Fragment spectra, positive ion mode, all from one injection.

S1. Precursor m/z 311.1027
# above 33% of base peak
146.060 [C9H8NO+]
# 8-33%
293.091 [C17H13N2O3+ (H2O lost)] 174.055 [C10H8NO2+] 120.044 [C7H6NO+]
# below 8%
267.112 [C16H15N2O2+ (CO2 lost)] 295.696 277.702
Best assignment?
C17H15N2O4+; most likely C17H14N2O4 as [M+H]+. No structure assigned. Estimated probability 0.99. It comes off at 2356 s.
Ranked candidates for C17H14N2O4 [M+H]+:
O=C(Cc1c[nH]c2ccc(O)cc12)Nc1ccccc1C(=O)O (in silico) (0.17)
other (0.83)

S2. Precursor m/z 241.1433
# above 33% of base peak
241.143 [C13H21O4+ (precursor)] 125.096 [C8H13O+] 107.086 [C8H11+] 97.101 [C7H13+] 143.033 [C6H7O4+ (C7H14 lost)] 83.086 [C6H11+]
# 8-33%
153.054 [C8H9O3+ (C5H12O lost)] 55.055 [C4H7+] 171.065 [C8H11O4+ (C5H10 lost)] 117.055 [C5H9O3+] 71.050 [C4H7O+] 223.132 [C13H19O3+ (H2O lost)] 109.065 [C7H9O+] 169.076
What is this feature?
Ion formula C13H21O4+; adduct and structure open. Estimated probability 0.99. It comes off at 2373 s.

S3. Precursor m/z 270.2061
# above 33% of base peak
234.185 [C15H24NO+ (2 H2O lost)] 235.169 [C15H23O2+ (H2O + NH3 lost)] 252.195 [C15H26NO2+ (H2O lost)] 95.086 [C7H11+] 175.148 [C13H19+ (C2H9NO3 lost)] 217.158 [C15H21O+ (2 H2O + NH3 lost)]
# 8-33%
110.060 [C6H8NO+] 81.070 [C6H9+] 138.091 [C8H12NO+] 137.059 [C8H9O2+] 199.148 [C15H19+ (H9NO3 lost)] 111.044 [C6H7O2+] 164.107 125.096 [C8H13O+]
Annotation?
Ion formula C15H28NO3+; adduct and structure open. Estimated probability 1.00. It comes off at 2382 s.

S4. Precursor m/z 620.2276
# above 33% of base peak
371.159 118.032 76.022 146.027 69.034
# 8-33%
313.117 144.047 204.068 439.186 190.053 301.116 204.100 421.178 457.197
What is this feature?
Unassigned. It comes off at 2403 s.

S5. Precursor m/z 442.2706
# above 33% of base peak
177.065 [C9H9N2O2+]
# 8-33%
219.076 [C11H11N2O3+] 410.243 [C24H32N3O3+ (CH4O lost)] 175.086 [C10H11N2O+] 424.258 [C25H34N3O3+ (H2O lost)]
# below 8%
187.050 [C10H7N2O2+] 131.916 171.806 312.181 52.929 53.000 59.018
Annotation?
Ion formula C25H36N3O4+; adduct and structure open. Another ion of the same compound would help confirm this. Estimated probability 0.91. It comes off at 2417 s.

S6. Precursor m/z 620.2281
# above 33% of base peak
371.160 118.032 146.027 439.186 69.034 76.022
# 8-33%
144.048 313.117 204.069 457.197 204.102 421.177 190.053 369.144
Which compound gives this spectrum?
Unknown. It comes off at 2418 s.

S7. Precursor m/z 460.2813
# above 33% of base peak
109.076 [C6H9N2+] 163.050 [C8H7N2O2+] 135.055 [C7H7N2O+]
# 8-33%
292.190 [C17H26NO3+] 274.179 [C17H24NO2+] 248.200 [C16H26NO+] 266.211 [C16H28NO2+] 460.282 [C25H38N3O5+ (precursor)] 195.076 [C9H11N2O3+] 442.270 [C25H36N3O4+ (H2O lost)] 175.086 [C10H11N2O+] 92.050 [C6H6N+] 382.247 [C23H32N3O2+ (C2H6O3 lost)]
# below 8%
177.066 [C9H9N2O2+]
What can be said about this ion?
Ion formula C25H38N3O5+; adduct and structure open. Estimated probability 0.96. It comes off at 2427 s.

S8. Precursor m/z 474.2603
# above 33% of base peak
109.076 [C6H9N2+] 163.050 [C8H7N2O2+] 135.055 [C7H7N2O+] 320.184 [C18H26NO4+] 260.164 [C16H22NO2+] 234.185 [C15H24NO+]
# 8-33%
177.065 [C9H9N2O2+] 474.258 [C25H36N3O6+ (precursor)] 195.076 [C9H11N2O3+] 262.180 [C16H24NO2+] 324.179 [C17H26NO5+] 92.050 [C6H6N+] 424.222 [C24H30N3O4+ (CH6O2 lost)] 438.237 [C25H32N3O4+ (2 H2O lost)]
Identity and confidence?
C25H36N3O6+; most likely C25H35N3O6 as [M+H]+. No structure assigned. Estimated probability 0.95. It comes off at 2433 s.

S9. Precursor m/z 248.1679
# above 33% of base peak
184.169 [C11H22NO+ (CH4OS lost)]
# 8-33%
108.048 [C3H10NOS+]
# below 8%
123.117 [C9H15+] 90.038 [C3H8NS+]
Annotation?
C12H26NO2S+; most likely C12H25NO2S as [M+H]+. No structure assigned. Estimated probability 0.97. It comes off at 2433 s.

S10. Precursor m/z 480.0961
# above 33% of base peak
122.027 [C3H8NO2S+] 257.044
# 8-33%
229.049 [C13H9O4+] 299.054 164.037 [C5H10NO3S+] 271.060 [C15H11O5+] 162.022 [C5H8NO3S+] 118.032 [C4H8NOS+] 130.050 [C5H8NO3+] 253.050 [C15H9O4+] 146.027 [C5H8NO2S+] 76.022 [C2H6NS+] 243.064 [C14H11O4+]
# below 8%
463.940
What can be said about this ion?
C21H22NO10S+; most likely C21H21NO10S as [M+H]+. No structure assigned. Likely class: Carboxylic acids and derivatives. Estimated probability 0.97. It comes off at 2465 s.

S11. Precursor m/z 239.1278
# above 33% of base peak
59.050 [C3H7O+] 105.034 [C7H5O+] 163.075 [C10H11O2+ (C3H8O2 lost)]
# 8-33%
123.080 [C8H11O+] 221.153 198.120 57.034 [C3H5O+] 161.131 [C12H17+ (CH2O4 lost)]
# below 8%
203.141 185.132 147.115 [C11H15+ (C2H4O4 lost)] 159.116 [C12H15+ (CH4O4 lost)] 151.076 [C9H11O2+ (C4H8O2 lost)] 95.086 [C7H11+]
Annotation?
C13H19O4+; most likely C13H18O4 as [M+H]+. No structure assigned. Estimated probability 0.93. It comes off at 2471 s.
Ranked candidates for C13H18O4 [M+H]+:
2-[2-(2-methoxyethoxy)ethoxy]-1-phenylethanone, COCCOCCOCC(=O)c1ccccc1 (0.14)
1-(2-hydroxypropoxy)propan-2-yl benzoate, CC(O)COCC(C)OC(=O)c1ccccc1 (0.09)
other (0.77)

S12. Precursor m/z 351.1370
# above 33% of base peak
69.034 [C4H5O+] 120.081 [C8H10N+] 188.106 [C12H14NO+]
# 8-33%
152.052 [C8H10NS+] 237.106 [C12H17N2OS+]
# below 8%
146.096 [C10H12N+] 178.068 [C10H12NS+] 309.126 [C15H21N2O3S+ (C2H2O lost)] 265.100 [C13H17N2O2S+ (C4H6O2 lost)] 118.032 [C4H8NOS+] 305.132 [C16H21N2O2S+ (CH2O2 lost)] 263.121 86.061 206.063
Annotation?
C17H23N2O4S+; most likely C17H22N2O4S as [M+H]+. No structure assigned. Likely class: Carboxylic acids and derivatives. Estimated probability 0.92. It comes off at 2474 s.

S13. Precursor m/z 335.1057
# above 33% of base peak
69.034 [C4H5O+] 150.037 [C8H8NS+] 204.047 [C11H10NOS+]
# 8-33%
218.063 [C12H12NOS+] 176.052 [C10H10NS+] 221.074 [C11H13N2OS+] 220.079 [C12H14NOS+] 203.063 [C11H11N2S+]
# below 8%
152.053 [C8H10NS+] 188.106 [C12H14NO+] 193.080 [C10H13N2S+]
What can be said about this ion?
Ion formula C16H19N2O4S+; adduct and structure open. Estimated probability 0.94. It comes off at 2478 s.

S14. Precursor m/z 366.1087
# above 33% of base peak
309.086 [C17H13N2O4+ (C2H3NO lost)] 263.081 [C16H11N2O2+] 281.091 [C16H13N2O3+ (C3H3NO2 lost)]
# 8-33%
366.107 [C19H16N3O5+ (precursor)]
# below 8%
324.061 [C16H10N3O5+ (C3H6 lost)] 327.892 138.951 183.819 206.084 232.062 [C12H10NO4+] 60.953
Best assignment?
C19H16N3O5+; most likely C19H15N3O5 as [M+H]+. No structure assigned. Estimated probability 0.98. It comes off at 2491 s.
Ranked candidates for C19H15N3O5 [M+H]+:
O=C(O)CNC(=O)c1cc2c([nH]c3ccccc32)c(-c2ccc(CO)o2)n1 (in silico) (0.18)
other (0.82)

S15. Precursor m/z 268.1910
# above 33% of base peak
121.065 [C8H9O+] 131.049 [C9H7O+] 250.179 [C15H24NO2+ (H2O lost)] 138.091 [C8H12NO+] 232.169 [C15H22NO+ (2 H2O lost)] 122.060 [C7H8NO+]
# 8-33%
94.066 [C6H8N+] 222.184 [C14H24NO+ (CH2O2 lost)] 113.096 [C7H13O+] 233.152 [C15H21O2+ (H2O + NH3 lost)] 84.045 [C4H6NO+] 93.070 [C7H9+] 85.102 [C6H13+] 191.142 [C13H19O+ (C2H7NO2 lost)]
Which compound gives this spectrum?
Ion formula C15H26NO3+; adduct and structure open. Estimated probability 1.00. It comes off at 2494 s.

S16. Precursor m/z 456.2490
# above 33% of base peak
177.066 [C9H9N2O2+] 175.086 [C10H11N2O+] 420.224 [C25H30N3O3+ (2 H2O lost)]
# 8-33%
438.240 [C25H32N3O4+ (H2O lost)] 218.154 [C14H20NO+] 424.225 [C24H30N3O4+ (CH4O lost)] 406.215 [C24H28N3O3+ (CH6O2 lost)] 161.071 [C9H9N2O+] 264.159 [C15H22NO3+]
# below 8%
258.149 [C16H20NO2+] 445.505 307.031 139.854 257.246
Which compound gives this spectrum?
Ion formula C25H34N3O5+; adduct and structure open. Estimated probability 0.99. It comes off at 2545 s.

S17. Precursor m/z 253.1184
# above 33% of base peak
207.112 [C11H15N2O2+ (CH2O2 lost)] 139.050 [C6H7N2O2+]
# 8-33%
69.071 [C5H9+] 86.097 [C5H12N+] 212.147
# below 8%
140.034 [C6H6NO3+] 91.878 225.204 86.101 253.121 [C12H17N2O4+ (precursor)] 121.039
What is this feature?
C12H17N2O4+; most likely C12H16N2O4 as [M+H]+. No structure assigned. Estimated probability 0.99. It comes off at 2555 s.
Ranked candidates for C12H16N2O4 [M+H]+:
CCC(C)C(NC(=O)c1ncccc1O)C(=O)O (0.44)
CCC(C)C(NC(=O)c1ccc[nH]c1=O)C(=O)O (0.04)
other (0.52)

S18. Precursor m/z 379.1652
# above 33% of base peak
361.154 [C22H21N2O3+ (H2O lost)] 379.164 [C22H23N2O4+ (precursor)] 281.128 [C17H17N2O2+ (C5H6O2 lost)]
# 8-33%
333.159 [C21H21N2O2+ (CH2O2 lost)] 343.143 [C22H19N2O2+ (2 H2O lost)] 263.118 [C17H15N2O+] 309.122 [C18H17N2O3+ (C4H6O lost)] 291.113 [C18H15N2O2+ (C4H8O2 lost)] 351.169 [C21H23N2O3+ (CO lost)] 252.100 [C16H14NO2+] 319.109 [C19H15N2O3+ (C3H8O lost)] 91.877
# below 8%
130.065 [C9H8N+] 292.095 [C18H14NO3+ (C4H9NO lost)]
Identity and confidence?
C22H23N2O4+; most likely C22H22N2O4 as [M+H]+. No structure assigned. Estimated probability 0.78. It comes off at 2555 s.

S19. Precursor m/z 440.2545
# above 33% of base peak
422.243 [C25H32N3O3+ (H2O lost)] 338.149 [C19H20N3O3+]
# 8-33%
408.228 [C24H30N3O3+ (CH4O lost)] 332.186 [C19H26NO4+] 310.155 [C18H20N3O2+] 390.217 [C24H28N3O2+ (CH6O2 lost)]
# below 8%
292.143 [C18H18N3O+] 440.257 [C25H34N3O4+ (precursor)] 293.151 307.168 [C21H23O2+] 177.065 [C9H9N2O2+] 316.188 [C19H26NO3+] 175.087 [C10H11N2O+] 338.188 [C20H24N3O2+]
Best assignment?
Ion formula C25H34N3O4+; adduct and structure open. Estimated probability 0.99. It comes off at 2556 s.

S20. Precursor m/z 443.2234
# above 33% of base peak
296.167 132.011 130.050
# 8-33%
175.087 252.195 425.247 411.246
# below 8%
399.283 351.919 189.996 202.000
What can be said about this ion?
No annotation. It comes off at 2601 s.

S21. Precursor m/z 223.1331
# above 33% of base peak
125.096 [C8H13O+ (C5H6O2 lost)] 127.039 [C6H7O3+ (C7H12 lost)] 153.054 [C8H9O3+ (C5H10 lost)] 83.050 [C5H7O+]
# 8-33%
223.134 [C13H19O3+ (precursor)] 107.086 [C8H11+] 109.101 [C8H13+] 99.044 [C5H7O2+] 95.086 [C7H11+] 183.104 81.070 [C6H9+] 55.055 [C4H7+] 141.054 [C7H9O3+ (C6H10 lost)] 196.112
What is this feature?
Ion formula C13H19O3+; adduct and structure open. Estimated probability 0.99. It comes off at 2611 s.

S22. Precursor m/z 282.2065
# above 33% of base peak
264.195 [C16H26NO2+ (H2O lost)]
# 8-33%
282.206 [C16H28NO3+ (precursor)] 110.060 [C6H8NO+]
# below 8%
164.108 [C10H14NO+] 57.071 [C4H9+] 85.065 66.897 208.888 83.906
What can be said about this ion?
C16H28NO3+; most likely C16H27NO3 as [M+H]+. No structure assigned. Estimated probability 0.92. It comes off at 2612 s.

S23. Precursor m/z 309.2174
# above 33% of base peak
264.195 [C16H26NO2+ (CH3NO lost)] 292.190 [C17H26NO3+ (NH3 lost)]
# below 8%
110.024 [C5H4NO2+] 217.098 259.228 275.709
Which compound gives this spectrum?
Ion formula probably C17H29N2O3+. Estimated probability 0.57. It comes off at 2616 s.

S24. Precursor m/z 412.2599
# above 33% of base peak
412.258 [C24H34N3O3+ (precursor)] 366.253 [C23H32N3O+ (CH2O2 lost)] 394.248 [C24H32N3O2+ (H2O lost)]
# 8-33%
171.079 101.060 [C5H9O2+]
# below 8%
360.345 87.045 135.170 123.116 131.007 122.999 210.855 353.014
Identity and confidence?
Ion C24H34N3O3+; neutral C24H33N3O3, RDBE 10; structure open. It comes off at 2636 s.

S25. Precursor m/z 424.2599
# above 33% of base peak
316.190 [C19H26NO3+]
# 8-33%
392.233 [C24H30N3O2+ (CH4O lost)] 175.087 [C10H11N2O+] 177.066 [C9H9N2O2+] 424.259 [C25H34N3O3+ (precursor)] 300.196 [C19H26NO2+]
# below 8%
336.132 188.071 [C11H10NO2+] 91.878 275.116 327.289 421.846 396.276 324.247
What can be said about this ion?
Ion formula C25H34N3O3+; adduct and structure open. Estimated probability 1.00. It comes off at 2641 s.

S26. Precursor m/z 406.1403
# above 33% of base peak
309.086 [C17H13N2O4+ (C5H7NO lost)] 263.081 [C16H11N2O2+] 281.091 [C16H13N2O3+]
# 8-33%
388.128 [C22H18N3O4+ (H2O lost)] 406.139 [C22H20N3O5+ (precursor)]
# below 8%
247.086 [C16H11N2O+]
What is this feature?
C22H20N3O5+; most likely C22H19N3O5 as [M+H]+. No structure assigned. Estimated probability 0.96. It comes off at 2642 s.
Ranked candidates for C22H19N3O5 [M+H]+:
O=C(O)C1CCCN1C(=O)c1cc2c([nH]c3ccccc32)c(-c2ccc(CO)o2)n1 (in silico) (0.21)
other (0.79)

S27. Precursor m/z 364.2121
# above 33% of base peak
318.205 [C19H28NO3+ (CH2O2 lost)] 290.210 [C18H28NO2+ (C2H2O3 lost)] 346.201 [C20H28NO4+ (H2O lost)]
# 8-33%
364.211 [C20H30NO5+ (precursor)] 300.195 [C19H26NO2+ (CH2O2 + H2O lost)] 328.191 [C20H26NO3+ (2 H2O lost)] 272.201 [C18H26NO+ (C2H4O4 lost)]
# below 8%
274.217 [C18H28NO+ (C2H2O4 lost)] 91.884
Identity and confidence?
C20H30NO5+; most likely C20H29NO5 as [M+H]+. No structure assigned. Estimated probability 0.90. It comes off at 2647 s.
Ranked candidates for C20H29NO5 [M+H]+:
CCCCCCCCCCCC1=C(O)C(=O)C2=C(NC(C(=O)O)C2)C1=O (in silico) (0.16)
other (0.84)

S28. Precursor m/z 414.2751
# above 33% of base peak
248.200 [C16H26NO+] 340.237 [C21H30N3O+ (C3H6O2 lost)] 414.275 [C24H36N3O3+ (precursor)] 220.205 [C15H26N+] 397.246 [C24H33N2O3+ (NH3 lost)] 347.232 [C20H31N2O3+ (C4H5N lost)]
# 8-33%
365.221 [C23H29N2O2+ (CH7NO lost)] 167.081 [C8H11N2O2+] 337.226 [C22H29N2O+ (C2H7NO2 lost)] 191.081 [C10H11N2O2+]
# below 8%
117.048 369.253 [C23H33N2O2+ (CH3NO lost)] 70.066 [C4H8N+] 131.047
What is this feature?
Ion formula C24H36N3O3+; adduct and structure open. Estimated probability 1.00. It comes off at 2668 s.

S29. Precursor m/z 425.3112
# above 33% of base peak
59.050 [C3H7O+]
# 8-33%
117.091 [C6H13O2+] 206.117 57.034 [C3H5O+]
# below 8%
175.086 60.922 402.013 323.666 152.869
Annotation?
PPG (7), CC(O)COC(C)COC(C)COC(C)COC(C)COC(C)COC(C)CO; C21H44O8, [M+H]+. No standard was run. Estimated probability 0.95. It comes off at 2682 s.
Ranked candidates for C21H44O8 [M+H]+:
PPG (7), CC(O)COC(C)COC(C)COC(C)COC(C)COC(C)COC(C)CO (0.95)
other (0.05)

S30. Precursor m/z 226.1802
# above 33% of base peak
180.174 [C12H22N+ (CH2O2 lost)] 226.179 [C13H24NO2+ (precursor)] 163.148 [C12H19+ (CH5NO2 lost)] 81.070 [C6H9+] 83.086 [C6H11+]
# 8-33%
208.133 95.086 [C7H11+] 97.102 [C7H13+] 107.086 [C8H11+] 121.101 [C9H13+] 198.184 [C12H24NO+ (CO lost)] 181.158 [C12H21O+ (CH3NO lost)] 173.133 [C13H17+ (2 H2O + NH3 lost)] 138.092 [C8H12NO+ (C5H12O lost)]
Annotation?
Ion formula C13H24NO2+; adduct and structure open. Estimated probability 1.00. It comes off at 2689 s.

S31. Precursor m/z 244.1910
# above 33% of base peak
226.180 [C13H24NO2+ (H2O lost)] 180.174 [C12H22N+ (CH2O2 + H2O lost)]
# 8-33%
163.148 [C12H19+ (CH7NO3 lost)] 181.158 [C12H21O+ (CH5NO2 lost)] 198.185 [C12H24NO+ (CH2O2 lost)] 81.071 [C6H9+]
# below 8%
83.086 [C6H11+] 95.086 [C7H11+] 97.102 [C7H13+] 173.132 [C13H17+ (H9NO3 lost)] 121.101 [C9H13+] 107.086 [C8H11+] 227.163 [C13H23O3+ (NH3 lost)] 97.065
What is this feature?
C13H26NO3+; most likely C13H25NO3 as [M+H]+. No structure assigned. Likely class: Fatty Acyls. Estimated probability 0.99. It comes off at 2690 s.
Ranked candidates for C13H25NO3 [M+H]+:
13-amino-13-oxotridecanoic acid, NC(=O)CCCCCCCCCCCC(=O)O (in silico) (0.21)
other (0.79)

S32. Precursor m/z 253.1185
# above 33% of base peak
207.112 [C11H15N2O2+ (CH2O2 lost)] 86.097 [C5H12N+]
# 8-33%
212.147
# below 8%
140.034 [C6H6NO3+] 69.071 [C5H9+] 133.101 114.947
What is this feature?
C12H17N2O4+; most likely C12H16N2O4 as [M+H]+. No structure assigned. Likely class: Carboxylic acids and derivatives. Estimated probability 0.98. It comes off at 2692 s.
Ranked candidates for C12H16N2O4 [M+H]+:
CCC(C)C(NC(=O)c1ncccc1O)C(=O)O (0.16)
other (0.84)

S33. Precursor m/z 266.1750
# above 33% of base peak
238.179 [C14H24NO2+ (CO lost)] 248.200
# 8-33%
210.185 [C13H24NO+ (C2O2 lost)] 266.176 [C15H24NO3+ (precursor)] 121.102 [C9H13+] 196.170 [C12H22NO+ (C3H2O2 lost)]
# below 8%
220.169 [C14H22NO+ (CH2O2 lost)] 192.138 [C12H18NO+ (C3H6O2 lost)] 70.066 [C4H8N+] 81.071 [C6H9+] 182.153 [C11H20NO+ (C4H4O2 lost)] 57.034 [C3H5O+] 110.060 [C6H8NO+] 95.086 [C7H11+]
Which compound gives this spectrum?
Ion formula C15H24NO3+; adduct and structure open. Estimated probability 0.99. It comes off at 2697 s.

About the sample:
Species: Streptomyces coelicolor
Mass spectrometer: Diones UltiMate 3000
Preparation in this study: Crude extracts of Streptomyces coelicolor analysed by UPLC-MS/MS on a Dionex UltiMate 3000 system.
Data set: Streptomyces data August 2019
